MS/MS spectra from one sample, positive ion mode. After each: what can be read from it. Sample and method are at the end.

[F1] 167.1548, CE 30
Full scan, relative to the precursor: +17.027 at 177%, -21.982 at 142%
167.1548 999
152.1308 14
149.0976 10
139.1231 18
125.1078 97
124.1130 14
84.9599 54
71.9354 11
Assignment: The ion is C10H19N2+. Confidence 0.99. Elutes at 573 s.
Fragment ions: m/z 124.1130 C8H14N+ (loss of C2H5N) | m/z 125.1078 C7H13N2+ (loss of C3H6) | m/z 139.1231 C8H15N2+ (loss of C2H4) | m/z 167.1548 precursor

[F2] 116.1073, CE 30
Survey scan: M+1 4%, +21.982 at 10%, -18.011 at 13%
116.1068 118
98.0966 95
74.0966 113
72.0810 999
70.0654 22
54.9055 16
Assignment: The ion is C6H14NO+. Confidence 1.00. Elutes at 573 s.
Fragment ions: m/z 72.0810 C4H10N+ (loss of C2H4O) | m/z 74.0966 C4H12N+ (loss of C2H2O) | m/z 98.0966 C6H12N+ (loss of H2O) | m/z 116.1068 precursor

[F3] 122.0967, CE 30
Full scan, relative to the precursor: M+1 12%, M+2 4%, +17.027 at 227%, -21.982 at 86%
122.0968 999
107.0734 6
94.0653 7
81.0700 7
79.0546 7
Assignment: The ion is C8H12N+. Class: Pyridines and derivatives. Confidence 1.00. Elutes at 573 s.
Fragment ions: m/z 79.0546 C6H7+ (loss of C2H5N) | m/z 81.0700 C6H9+ (loss of C2H3N) | m/z 94.0653 C6H8N+ (loss of C2H4) | m/z 107.0734 C7H9N+• | m/z 122.0968 precursor

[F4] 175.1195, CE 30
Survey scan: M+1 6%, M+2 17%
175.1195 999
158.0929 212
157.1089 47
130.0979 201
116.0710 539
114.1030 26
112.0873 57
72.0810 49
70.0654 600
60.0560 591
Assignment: Neutral formula C6H14N4O2 ([M+H]+); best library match Arginine, SMILES N=C(N)NCCCC(N)C(=O)O. Isomers are not excluded. Compound class: Organic acids and derivatives / Carboxylic acids and derivatives. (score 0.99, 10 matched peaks). Elutes at 574 s.
Fragment ions: m/z 70.0654 C4H8N+ (loss of C2H7N3O2) | m/z 72.0810 C4H10N+ (loss of C2H5N3O2) | m/z 112.0873 C5H10N3+ (loss of CH5NO2) | m/z 114.1030 C5H12N3+ (loss of CH3NO2) | m/z 116.0710 C5H10NO2+ (piece *CCCC(N)C(=O)O) | m/z 130.0979 C5H12N3O+ (loss of CH3NO) | m/z 157.1089 C6H13N4O+ (loss of H2O) | m/z 158.0929 C6H12N3O2+ (loss of NH3) | m/z 175.1195 precursor

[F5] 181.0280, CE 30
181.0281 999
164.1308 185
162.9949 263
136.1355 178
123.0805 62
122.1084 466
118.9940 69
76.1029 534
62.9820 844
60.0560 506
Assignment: No confident match or formula. Elutes at 574 s.

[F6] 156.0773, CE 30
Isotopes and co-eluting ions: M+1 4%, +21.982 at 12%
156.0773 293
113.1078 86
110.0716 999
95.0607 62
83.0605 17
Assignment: histidine, NC(Cc1c[nH]cn1)C(=O)O; C6H9N3O2, [M+H]+. No standard was run. Class: Carboxylic acids and derivatives. Confidence 0.92. Elutes at 575 s.
Ranked candidates for C6H9N3O2 [M+H]+: histidine, NC(Cc1c[nH]cn1)C(=O)O (0.92) | not listed (0.08)
Fragment ions: m/z 95.0607 C5H7N2+ (loss of CH3NO2) | m/z 110.0716 C5H8N3+ histidine immonium | m/z 156.0773 precursor

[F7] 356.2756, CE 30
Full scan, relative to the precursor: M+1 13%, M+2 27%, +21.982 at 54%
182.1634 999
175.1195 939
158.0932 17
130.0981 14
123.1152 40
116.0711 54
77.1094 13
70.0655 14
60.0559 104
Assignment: Not annotated. Elutes at 575 s.

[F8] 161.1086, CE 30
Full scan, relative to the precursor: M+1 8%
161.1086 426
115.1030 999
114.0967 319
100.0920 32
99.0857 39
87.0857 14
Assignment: Unknown. Elutes at 575 s.

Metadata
Sample origin: Homo sapiens
Mass spectrometer: Thermo Q Exactive Plus Orbitrap
Material: jejunum lumen supernatant
Method: HILIC, positive mode
Time: time point 19
This injection: factor: Time point 19
Project: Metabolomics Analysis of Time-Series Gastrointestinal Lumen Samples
